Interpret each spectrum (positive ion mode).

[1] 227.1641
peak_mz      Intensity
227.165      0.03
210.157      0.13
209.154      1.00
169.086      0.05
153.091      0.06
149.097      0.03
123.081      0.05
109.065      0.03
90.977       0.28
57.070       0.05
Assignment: Composition C13H23O3+; not identified further. Observed at 3.8 min.
Peak formulas, by exact mass: m/z 57.070 C4H9+ | m/z 123.081 C8H11O+ | m/z 153.091 C9H13O2+ (loss of C4H10O) | m/z 169.086 C9H13O3+ (loss of C4H10) | m/z 209.154 C13H21O2+ (loss of H2O) | m/z 227.165 precursor

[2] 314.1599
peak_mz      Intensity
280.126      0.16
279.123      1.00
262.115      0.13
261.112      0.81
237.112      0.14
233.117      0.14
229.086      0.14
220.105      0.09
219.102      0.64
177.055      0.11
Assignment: Ion C15H24NO6+, likely [M+NH4]+ of C15H20O6; structure open. Observed at 3.1 min.
Peak formulas, by exact mass: m/z 219.102 C13H15O3+ (loss of C2H9NO3) | m/z 229.086 C14H13O3+ (loss of CH11NO3) | m/z 233.117 C14H17O3+ (loss of CH7NO3) | m/z 237.112 C13H17O4+ (loss of C2H7NO2) | m/z 261.112 C15H17O4+ (loss of 2 H2O + NH3) | m/z 279.123 C15H19O5+ (loss of H2O + NH3)

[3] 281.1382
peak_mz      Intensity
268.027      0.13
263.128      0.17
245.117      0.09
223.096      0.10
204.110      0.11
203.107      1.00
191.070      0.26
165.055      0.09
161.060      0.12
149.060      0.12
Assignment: Ion C15H21O5+, likely [M+H]+ of C15H20O5; structure open. Observed at 3.3 min.
Peak formulas, by exact mass: m/z 149.060 C9H9O2+ | m/z 161.060 C10H9O2+ | m/z 165.055 C9H9O3+ | m/z 191.070 C11H11O3+ (loss of C4H10O2) | m/z 203.107 C13H15O2+ (loss of C2H6O3) | m/z 223.096 C12H15O4+ (loss of C3H6O) | m/z 245.117 C15H17O3+ (loss of 2 H2O) | m/z 263.128 C15H19O4+ (loss of H2O)

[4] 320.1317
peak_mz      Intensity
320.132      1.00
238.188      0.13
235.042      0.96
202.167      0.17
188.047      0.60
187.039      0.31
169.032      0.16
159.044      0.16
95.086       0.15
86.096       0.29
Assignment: Ion C17H22NO3S+, likely [M+H]+ of C17H21NO3S; structure open. Observed at 4.1 min.
Peak formulas, by exact mass: m/z 86.096 C5H12N+ | m/z 95.086 C7H11+ | m/z 159.044 C10H7O2+ | m/z 169.032 C8H9O2S+ | m/z 187.039 C11H7O3+ | m/z 188.047 C11H8O3+• | m/z 235.042 C12H11O3S+ (loss of C5H11N) | m/z 320.132 precursor

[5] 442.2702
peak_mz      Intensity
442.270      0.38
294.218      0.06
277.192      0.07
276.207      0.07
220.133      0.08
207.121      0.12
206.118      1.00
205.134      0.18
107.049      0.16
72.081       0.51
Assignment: Ion C25H36N3O4+, likely [M+H]+ of C25H35N3O4; structure open. Observed at 2.7 min.
Peak formulas, by exact mass: m/z 72.081 C4H10N+ | m/z 107.049 C7H7O+ | m/z 205.134 C12H17N2O+ | m/z 206.118 C12H16NO2+ | m/z 220.133 C13H18NO2+ | m/z 276.207 C16H26N3O+ | m/z 277.192 C16H25N2O2+ | m/z 294.218 C16H28N3O2+ | m/z 442.270 precursor
Candidates for C25H35N3O4 [M+H]+, with the chance of each: NCCCCN(CCCNC(=O)CCc1ccc(O)cc1)C(=O)CCc1ccc(O)cc1 (in silico) 0.17 | O=C(CCc1ccc(O)cc1)NCCCCNCCCNC(=O)CCc1ccc(O)cc1 (in silico) 0.03 | something else 0.80

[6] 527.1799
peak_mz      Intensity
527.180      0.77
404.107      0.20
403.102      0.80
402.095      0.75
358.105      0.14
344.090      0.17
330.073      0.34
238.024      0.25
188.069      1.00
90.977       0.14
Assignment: No confident match or formula. Observed at 3.9 min.

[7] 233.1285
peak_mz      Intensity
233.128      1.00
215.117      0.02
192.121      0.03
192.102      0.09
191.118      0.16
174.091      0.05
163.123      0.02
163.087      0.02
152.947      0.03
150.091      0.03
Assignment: Composition C13H17N2O2+; not identified further. Observed at 4.4 min.
Peak formulas, by exact mass: m/z 150.091 C9H12NO+ (loss of C4H5NO) | m/z 163.087 C9H11N2O+ (loss of C4H6O) | m/z 163.123 C10H15N2+ (loss of C3H2O2) | m/z 174.091 C11H12NO+ (loss of C2H5NO) | m/z 191.118 C11H15N2O+ (loss of C2H2O) | m/z 192.102 C11H14NO2+ (loss of C2H3N) | m/z 233.128 precursor

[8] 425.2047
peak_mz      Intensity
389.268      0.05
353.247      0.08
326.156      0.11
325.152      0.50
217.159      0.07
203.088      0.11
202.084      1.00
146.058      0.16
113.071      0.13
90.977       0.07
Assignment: Ion C22H30N2NaO5+, likely [M+Na]+ of C22H30N2O5; structure open. Observed at 3.6 min.
Peak formulas, by exact mass: m/z 113.071 C5H9N2O+ | m/z 146.058 C7H9NNaO+ | m/z 202.084 C10H13NNaO2+ | m/z 217.159 C15H21O+ | m/z 325.152 C17H22N2NaO3+

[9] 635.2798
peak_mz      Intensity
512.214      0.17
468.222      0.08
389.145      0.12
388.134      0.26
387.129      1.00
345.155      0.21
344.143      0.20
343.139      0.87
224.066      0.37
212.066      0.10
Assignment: Unknown. Observed at 3.4 min.

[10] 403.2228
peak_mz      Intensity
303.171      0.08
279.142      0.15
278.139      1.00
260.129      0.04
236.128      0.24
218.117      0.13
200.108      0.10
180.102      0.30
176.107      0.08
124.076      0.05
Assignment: Ion C22H31N2O5+, likely [M+H]+ of C22H30N2O5; structure open. Likely class: Carboxylic acids and derivatives. This ion alone may not settle the call. Observed at 3.6 min.
Peak formulas, by exact mass: m/z 124.076 C7H10NO+ | m/z 176.107 C11H14NO+ | m/z 180.102 C10H14NO2+ | m/z 200.108 C13H14NO+ | m/z 218.117 C13H16NO2+ | m/z 236.128 C13H18NO3+ | m/z 278.139 C15H20NO4+ | m/z 303.171 C17H23N2O3+

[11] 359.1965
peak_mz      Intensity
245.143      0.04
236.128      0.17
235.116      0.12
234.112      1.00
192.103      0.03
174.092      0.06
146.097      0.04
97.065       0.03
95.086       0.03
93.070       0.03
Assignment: Composition C20H27N2O4+; not identified further. Observed at 3.6 min.
Peak formulas, by exact mass: m/z 174.092 C11H12NO+ | m/z 234.112 C13H16NO3+ | m/z 236.128 C13H18NO3+

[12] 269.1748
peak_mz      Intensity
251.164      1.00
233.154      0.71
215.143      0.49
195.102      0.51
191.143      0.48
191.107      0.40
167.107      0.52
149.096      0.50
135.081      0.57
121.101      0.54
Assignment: Composition C15H25O4+; not identified further. Observed at 3.1 min.
Peak formulas, by exact mass: m/z 121.101 C9H13+ | m/z 135.081 C9H11O+ | m/z 149.096 C10H13O+ | m/z 167.107 C10H15O2+ | m/z 191.107 C12H15O2+ (loss of C3H10O2) | m/z 191.143 C13H19O+ (loss of C2H6O3) | m/z 195.102 C11H15O3+ (loss of C4H10O) | m/z 215.143 C15H19O+ (loss of 3 H2O) | m/z 233.154 C15H21O2+ (loss of 2 H2O) | m/z 251.164 C15H23O3+ (loss of H2O)

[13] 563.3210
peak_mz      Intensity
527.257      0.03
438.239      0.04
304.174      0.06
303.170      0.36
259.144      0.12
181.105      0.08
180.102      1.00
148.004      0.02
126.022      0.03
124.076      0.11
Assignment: Unassigned. Observed at 4.1 min.

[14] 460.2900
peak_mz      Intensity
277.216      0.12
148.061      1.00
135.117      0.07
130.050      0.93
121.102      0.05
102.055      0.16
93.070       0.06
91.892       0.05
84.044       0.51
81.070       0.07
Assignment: Ion C23H42NO8+, likely [M+H]+ of C23H41NO8; structure open. Likely class: Carboxylic acids and derivatives. Observed at 3.5 min.
Peak formulas, by exact mass: m/z 81.070 C6H9+ | m/z 84.044 C4H6NO+ | m/z 93.070 C7H9+ | m/z 102.055 C4H8NO2+ | m/z 121.102 C9H13+ | m/z 130.050 C5H8NO3+ | m/z 135.117 C10H15+ | m/z 148.061 C5H10NO4+ | m/z 277.216 C18H29O2+

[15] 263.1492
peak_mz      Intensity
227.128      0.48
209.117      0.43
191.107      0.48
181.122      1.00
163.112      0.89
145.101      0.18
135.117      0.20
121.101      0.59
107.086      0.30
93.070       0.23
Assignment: Ion C12H23O6+, likely [M+H]+ of C12H22O6; structure open. Observed at 2.6 min.
Peak formulas, by exact mass: m/z 93.070 C7H9+ | m/z 107.086 C8H11+ | m/z 121.101 C9H13+ | m/z 135.117 C10H15+ | m/z 145.101 C11H13+ | m/z 163.112 C11H15O+ | m/z 181.122 C11H17O2+ (loss of CH6O4) | m/z 191.107 C12H15O2+ (loss of H8O4) | m/z 209.117 C12H17O3+ (loss of 3 H2O) | m/z 227.128 C12H19O4+ (loss of 2 H2O)

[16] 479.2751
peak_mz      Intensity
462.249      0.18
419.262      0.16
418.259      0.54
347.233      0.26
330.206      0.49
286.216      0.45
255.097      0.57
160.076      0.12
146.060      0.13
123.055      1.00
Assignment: Composition C25H39N2O7+; not identified further. Observed at 4.1 min.
Peak formulas, by exact mass: m/z 123.055 C6H7N2O+ | m/z 146.060 C9H8NO+ | m/z 160.076 C10H10NO+ | m/z 255.097 C11H15N2O5+ | m/z 286.216 C19H28NO+ | m/z 330.206 C20H28NO3+ | m/z 347.233 C20H31N2O3+ | m/z 418.259 C24H36NO5+ (loss of CH3NO2) | m/z 462.249 C25H36NO7+ (loss of NH3)

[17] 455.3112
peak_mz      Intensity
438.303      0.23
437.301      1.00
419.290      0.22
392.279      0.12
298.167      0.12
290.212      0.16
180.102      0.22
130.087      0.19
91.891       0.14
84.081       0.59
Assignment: Composition C24H43N2O6+; not identified further. Observed at 3.4 min.
Peak formulas, by exact mass: m/z 84.081 C5H10N+ | m/z 130.087 C6H12NO2+ | m/z 180.102 C10H14NO2+ | m/z 290.212 C18H28NO2+ | m/z 392.279 C23H38NO4+ (loss of CH5NO2) | m/z 419.290 C24H39N2O4+ (loss of 2 H2O) | m/z 437.301 C24H41N2O5+ (loss of H2O)

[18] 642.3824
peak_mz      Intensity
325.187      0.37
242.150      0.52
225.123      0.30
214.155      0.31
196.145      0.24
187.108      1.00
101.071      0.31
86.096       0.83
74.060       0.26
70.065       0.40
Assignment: Ion C29H52N7O9+, likely [M+H]+ of C29H51N7O9; structure open. Observed at 2.8 min.
Peak formulas, by exact mass: m/z 70.065 C4H8N+ | m/z 74.060 C3H8NO+ | m/z 86.096 C5H12N+ | m/z 101.071 C4H9N2O+ | m/z 187.108 C8H15N2O3+ | m/z 196.145 C10H18N3O+ | m/z 214.155 C10H20N3O2+ | m/z 225.123 C11H17N2O3+ | m/z 242.150 C11H20N3O3+

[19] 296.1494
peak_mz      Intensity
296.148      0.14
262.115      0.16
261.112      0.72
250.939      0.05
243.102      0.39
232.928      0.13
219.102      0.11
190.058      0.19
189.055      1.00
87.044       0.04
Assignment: C15H18O5, seen as [M+NH4]+. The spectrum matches Meranzin, COc1ccc2ccc(=O)oc2c1CC(O)C(C)(C)O (MSI level 2). Regioisomers cannot be ruled out by MS2. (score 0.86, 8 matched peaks). Observed at 3.2 min.
Peak formulas, by exact mass: m/z 243.102 C15H15O3+ (loss of 2 H2O + NH3) | m/z 261.112 C15H17O4+ (loss of H2O + NH3) | m/z 296.148 precursor

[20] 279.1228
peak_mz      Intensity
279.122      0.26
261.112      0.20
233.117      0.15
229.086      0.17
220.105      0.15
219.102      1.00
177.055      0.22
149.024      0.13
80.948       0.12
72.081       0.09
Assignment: Composition C15H19O5+; not identified further. Observed at 3.2 min.
Peak formulas, by exact mass: m/z 149.024 C8H5O3+ | m/z 177.055 C10H9O3+ | m/z 219.102 C13H15O3+ (loss of C2H4O2) | m/z 229.086 C14H13O3+ (loss of CH6O2) | m/z 233.117 C14H17O3+ (loss of CH2O2) | m/z 261.112 C15H17O4+ (loss of H2O) | m/z 279.122 precursor

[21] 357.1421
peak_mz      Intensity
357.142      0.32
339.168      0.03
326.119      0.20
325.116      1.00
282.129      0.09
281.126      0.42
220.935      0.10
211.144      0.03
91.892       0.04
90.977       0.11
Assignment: Ion C17H22N2NaO5+, likely [M+Na]+ of C17H22N2O5; structure open. This ion alone may not settle the call. Observed at 3.3 min.
Peak formulas, by exact mass: m/z 281.126 C15H18N2NaO2+ (loss of C2H4O3) | m/z 325.116 C16H18N2NaO4+ (loss of CH4O) | m/z 357.142 precursor

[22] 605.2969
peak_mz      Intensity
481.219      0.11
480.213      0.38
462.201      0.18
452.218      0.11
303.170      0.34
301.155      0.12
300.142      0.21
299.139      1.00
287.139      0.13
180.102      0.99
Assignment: Ion C33H41N4O7+, likely [M+H]+ of C33H40N4O7; structure open. Likely class: Tetrapyrroles and derivatives. Observed at 3.8 min.
Peak formulas, by exact mass: m/z 180.102 C10H14NO2+ | m/z 287.139 C16H19N2O3+ | m/z 299.139 C17H19N2O3+ | m/z 301.155 C17H21N2O3+ | m/z 303.170 C17H23N2O3+ | m/z 452.218 C25H30N3O5+ | m/z 462.201 C26H28N3O5+ | m/z 480.213 C26H30N3O6+

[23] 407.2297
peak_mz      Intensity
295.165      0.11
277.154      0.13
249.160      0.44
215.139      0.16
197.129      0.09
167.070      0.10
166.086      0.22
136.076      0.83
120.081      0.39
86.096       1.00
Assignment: Ion C20H31N4O5+, likely [M+H]+ of C20H30N4O5; structure open. Observed at 2.8 min.
Peak formulas, by exact mass: m/z 86.096 C5H12N+ | m/z 120.081 C8H10N+ | m/z 136.076 C8H10NO+ | m/z 166.086 C9H12NO2+ | m/z 167.070 C9H11O3+ | m/z 197.129 C10H17N2O2+ | m/z 215.139 C10H19N2O3+ | m/z 249.160 C14H21N2O2+ | m/z 277.154 C15H21N2O3+ | m/z 295.165 C15H23N2O4+

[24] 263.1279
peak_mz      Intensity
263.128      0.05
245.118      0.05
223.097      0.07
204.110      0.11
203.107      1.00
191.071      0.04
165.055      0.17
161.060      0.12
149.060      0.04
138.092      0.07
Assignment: Composition C15H19O4+; not identified further. Observed at 3.4 min.
Peak formulas, by exact mass: m/z 161.060 C10H9O2+ | m/z 165.055 C9H9O3+ (loss of C6H10O) | m/z 203.107 C13H15O2+ (loss of C2H4O2) | m/z 223.097 C12H15O4+ (loss of C3H4) | m/z 245.118 C15H17O3+ (loss of H2O) | m/z 263.128 precursor

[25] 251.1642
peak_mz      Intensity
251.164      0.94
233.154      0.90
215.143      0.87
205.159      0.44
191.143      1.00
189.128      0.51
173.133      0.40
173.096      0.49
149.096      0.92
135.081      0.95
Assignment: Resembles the [M+H-H2O]+ spectrum of 5-hydroxyculmorin (CC1(C)C(O)CCC2(C)C3C(O)CC2(C)C(O)C31, m/z 237.1849); the precursor differs by +O -H2. (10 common, 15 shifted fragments) Ion formula C15H23O3+. The link is tentative. Observed at 3.1 min.
Peak formulas, by exact mass: m/z 135.081 C9H11O+ | m/z 149.096 C10H13O+ | m/z 173.096 C12H13O+ (loss of C3H10O2) | m/z 173.133 C13H17+ (loss of C2H6O3) | m/z 189.128 C13H17O+ (loss of C2H6O2) | m/z 191.143 C13H19O+ (loss of C2H4O2) | m/z 205.159 C14H21O+ (loss of CH2O2) | m/z 215.143 C15H19O+ (loss of 2 H2O) | m/z 233.154 C15H21O2+ (loss of H2O) | m/z 251.164 precursor

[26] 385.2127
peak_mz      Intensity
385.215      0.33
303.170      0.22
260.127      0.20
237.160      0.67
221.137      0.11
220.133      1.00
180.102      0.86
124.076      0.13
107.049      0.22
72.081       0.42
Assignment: Composition C22H29N2O4+; not identified further. Observed at 3.0 min.
Peak formulas, by exact mass: m/z 72.081 C4H10N+ | m/z 107.049 C7H7O+ | m/z 124.076 C7H10NO+ | m/z 180.102 C10H14NO2+ | m/z 220.133 C13H18NO2+ | m/z 237.160 C13H21N2O2+ | m/z 303.170 C17H23N2O3+ (loss of C5H6O) | m/z 385.215 precursor

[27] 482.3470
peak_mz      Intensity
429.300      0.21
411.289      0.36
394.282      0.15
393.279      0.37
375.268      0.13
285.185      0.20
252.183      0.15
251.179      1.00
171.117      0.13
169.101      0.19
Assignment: Ion C27H48NO6+, likely [M+NH4]+ of C27H44O6; structure open. Likely class: Steroids and steroid derivatives. Observed at 4.0 min.
Peak formulas, by exact mass: m/z 169.101 C13H13+ | m/z 171.117 C13H15+ | m/z 251.179 C19H23+ | m/z 393.279 C27H37O2+ (loss of H11NO4) | m/z 411.289 C27H39O3+ (loss of H9NO3) | m/z 429.300 C27H41O4+ (loss of 2 H2O + NH3)

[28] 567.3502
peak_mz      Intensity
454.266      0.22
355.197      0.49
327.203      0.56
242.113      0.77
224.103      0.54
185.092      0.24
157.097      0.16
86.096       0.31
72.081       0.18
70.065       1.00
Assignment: Ion C27H47N6O7+, likely [M+H]+ of C27H46N6O7; structure open. Likely class: Carboxylic acids and derivatives. Observed at 3.5 min.
Peak formulas, by exact mass: m/z 70.065 C4H8N+ | m/z 72.081 C4H10N+ | m/z 86.096 C5H12N+ | m/z 157.097 C7H13N2O2+ | m/z 185.092 C8H13N2O3+ | m/z 224.103 C10H14N3O3+ | m/z 242.113 C10H16N3O4+ | m/z 327.203 C15H27N4O4+ | m/z 355.197 C16H27N4O5+ | m/z 454.266 C21H36N5O6+
Candidates for C27H46N6O7 [M+H]+, with the chance of each: Cyclo(glycylleucylvalylleucylprolylseryl), CC(C)CC1N=C(O)C(C(C)C)N=C(O)C(CC(C)C)N=C(O)CN=C(O)C(CO)N=C(O)C2CCCN2C1=O 0.09 | CCC(C)C1NC(=O)CNC(=O)C(CO)NC(=O)C2CCCN2C(=O)C(C(C)CC)NC(=O)C(C(C)C)NC1=O (in silico) 0.06 | something else 0.85

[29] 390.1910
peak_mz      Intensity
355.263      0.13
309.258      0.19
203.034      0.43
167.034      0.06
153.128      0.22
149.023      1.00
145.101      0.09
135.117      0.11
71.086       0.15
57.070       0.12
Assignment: Ion C21H28NO6+, likely [M+NH4]+ of C21H24O6; structure open. Likely class: Coumarins and derivatives. Observed at 4.2 min.
Peak formulas, by exact mass: m/z 57.070 C4H9+ | m/z 71.086 C5H11+ | m/z 135.117 C10H15+ | m/z 145.101 C11H13+ | m/z 149.023 C8H5O3+ | m/z 153.128 C10H17O+ | m/z 167.034 C8H7O4+ | m/z 203.034 C11H7O4+
Candidates for C21H24O6 [M+NH4]+, with the chance of each: 6',7'-Dihydroxybergamottin, CC(=CCOc1c2ccoc2cc2oc(=O)ccc12)CCC(O)C(C)(C)O 0.47 | CC(=CCOc1c2occc2cc2ccc(=O)oc12)CCC(O)C(C)(C)O 0.24 | CC(=CCOc1cc(=O)oc2cc3occc3cc12)CCC(O)C(C)(C)O 0.05 | something else 0.24

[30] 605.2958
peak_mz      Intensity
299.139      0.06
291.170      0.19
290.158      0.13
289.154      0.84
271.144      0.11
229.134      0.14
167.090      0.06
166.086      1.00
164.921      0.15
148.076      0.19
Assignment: Composition C33H41N4O7+; not identified further. Observed at 4.1 min.
Peak formulas, by exact mass: m/z 148.076 C9H10NO+ | m/z 166.086 C9H12NO2+ | m/z 229.134 C14H17N2O+ | m/z 271.144 C16H19N2O2+ | m/z 289.154 C16H21N2O3+ | m/z 291.170 C16H23N2O3+ | m/z 299.139 C17H19N2O3+

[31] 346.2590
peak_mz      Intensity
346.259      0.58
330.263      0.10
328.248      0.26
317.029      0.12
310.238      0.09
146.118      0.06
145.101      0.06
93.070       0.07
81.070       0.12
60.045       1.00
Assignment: Ion C18H36NO5+, likely [M+H]+ of C18H35NO5; structure open. Observed at 2.9 min.
Peak formulas, by exact mass: m/z 60.045 C2H6NO+ | m/z 81.070 C6H9+ | m/z 93.070 C7H9+ | m/z 145.101 C11H13+ | m/z 146.118 C7H16NO2+ | m/z 310.238 C18H32NO3+ (loss of 2 H2O) | m/z 328.248 C18H34NO4+ (loss of H2O) | m/z 346.259 precursor

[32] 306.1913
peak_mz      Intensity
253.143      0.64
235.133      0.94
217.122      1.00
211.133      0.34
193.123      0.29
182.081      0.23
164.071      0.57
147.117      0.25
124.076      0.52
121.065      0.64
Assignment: Composition C14H28NO6+; not identified further. Observed at 3.0 min.
Peak formulas, by exact mass: m/z 121.065 C8H9O+ | m/z 147.117 C11H15+ | m/z 164.071 C9H10NO2+ | m/z 193.123 C12H17O2+ | m/z 211.133 C12H19O3+ (loss of C2H9NO3) | m/z 217.122 C14H17O2+ (loss of H11NO4) | m/z 235.133 C14H19O3+ (loss of H9NO3) | m/z 253.143 C14H21O4+ (loss of 2 H2O + NH3)

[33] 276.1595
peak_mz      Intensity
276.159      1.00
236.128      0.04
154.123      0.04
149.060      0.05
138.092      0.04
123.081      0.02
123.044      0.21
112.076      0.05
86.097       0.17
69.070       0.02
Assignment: Ion C16H22NO3+, likely [M+H]+ of C16H21NO3; structure open. Observed at 3.6 min.
Peak formulas, by exact mass: m/z 69.070 C5H9+ | m/z 86.097 C5H12N+ | m/z 112.076 C6H10NO+ | m/z 123.044 C7H7O2+ | m/z 123.081 C8H11O+ | m/z 138.092 C8H12NO+ | m/z 149.060 C9H9O2+ | m/z 154.123 C9H16NO+ | m/z 236.128 C13H18NO3+ (loss of C3H4) | m/z 276.159 precursor
Candidates for C16H21NO3 [M+H]+, with the chance of each: O=C(C=CCCc1ccc(O)c(O)c1)N1CCCCC1 (in silico) 0.18 | something else 0.82

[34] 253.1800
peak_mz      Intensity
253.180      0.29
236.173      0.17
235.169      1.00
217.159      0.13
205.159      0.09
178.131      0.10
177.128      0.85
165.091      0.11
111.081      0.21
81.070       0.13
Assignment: Ion C15H25O3+, likely [M+H]+ of C15H24O3; structure open. Observed at 2.9 min.
Peak formulas, by exact mass: m/z 81.070 C6H9+ | m/z 111.081 C7H11O+ | m/z 165.091 C10H13O2+ (loss of C5H12O) | m/z 177.128 C12H17O+ (loss of C3H8O2) | m/z 205.159 C14H21O+ (loss of CH4O2) | m/z 217.159 C15H21O+ (loss of 2 H2O) | m/z 235.169 C15H23O2+ (loss of H2O) | m/z 253.180 precursor

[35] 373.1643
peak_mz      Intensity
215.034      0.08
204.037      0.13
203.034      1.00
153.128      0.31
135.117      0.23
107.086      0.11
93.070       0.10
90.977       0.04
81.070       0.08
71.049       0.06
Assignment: Ion C21H25O6+, likely [M+H]+ of C21H24O6; structure open. Observed at 4.2 min.
Peak formulas, by exact mass: m/z 71.049 C4H7O+ | m/z 81.070 C6H9+ | m/z 93.070 C7H9+ | m/z 107.086 C8H11+ | m/z 135.117 C10H15+ | m/z 153.128 C10H17O+ | m/z 203.034 C11H7O4+ | m/z 215.034 C12H7O4+
Candidates for C21H24O6 [M+H]+, with the chance of each: 6',7'-Dihydroxybergamottin, CC(=CCOc1c2ccoc2cc2oc(=O)ccc12)CCC(O)C(C)(C)O 0.47 | CC(=CCOc1c2occc2cc2ccc(=O)oc12)CCC(O)C(C)(C)O 0.15 | CC(=CCOc1cc(=O)oc2cc3occc3cc12)CCC(O)C(C)(C)O 0.06 | something else 0.32

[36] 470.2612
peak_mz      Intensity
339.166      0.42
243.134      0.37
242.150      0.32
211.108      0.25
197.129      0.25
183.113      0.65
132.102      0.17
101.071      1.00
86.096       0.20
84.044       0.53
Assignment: Ion C21H36N5O7+, likely [M+H]+ of C21H35N5O7; structure open. Observed at 2.8 min.
Peak formulas, by exact mass: m/z 84.044 C4H6NO+ | m/z 86.096 C5H12N+ | m/z 101.071 C4H9N2O+ | m/z 132.102 C6H14NO2+ | m/z 183.113 C9H15N2O2+ | m/z 197.129 C10H17N2O2+ | m/z 211.108 C10H15N2O3+ | m/z 242.150 C11H20N3O3+ | m/z 243.134 C11H19N2O4+ | m/z 339.166 C15H23N4O5+

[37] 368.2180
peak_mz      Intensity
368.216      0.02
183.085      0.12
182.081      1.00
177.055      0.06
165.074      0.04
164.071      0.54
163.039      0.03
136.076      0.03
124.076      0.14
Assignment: Ion formula probably C18H30N3O5+. This ion alone may not settle the call. Observed at 2.7 min.
Peak formulas, by exact mass: m/z 124.076 C7H10NO+ | m/z 164.071 C9H10NO2+ | m/z 177.055 C10H9O3+ | m/z 182.081 C9H12NO3+ | m/z 368.216 precursor

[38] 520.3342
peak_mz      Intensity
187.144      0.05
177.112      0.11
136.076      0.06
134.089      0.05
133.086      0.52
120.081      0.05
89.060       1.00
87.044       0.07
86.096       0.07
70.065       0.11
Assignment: Composition C22H50NO12+; not identified further. Likely class: Organooxygen compounds. Observed at 2.7 min.
Peak formulas, by exact mass: m/z 87.044 C4H7O2+ | m/z 89.060 C4H9O2+ | m/z 133.086 C6H13O3+ | m/z 177.112 C8H17O4+

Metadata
Organism: Homo sapiens
MS platform: Q Exactive
Preparation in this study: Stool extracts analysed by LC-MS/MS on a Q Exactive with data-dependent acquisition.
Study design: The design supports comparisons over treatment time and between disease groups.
Clinical group: Crohn's disease
Time: week 2
Material: feces
Title: Untargeted Metabolomics Samples UCSD
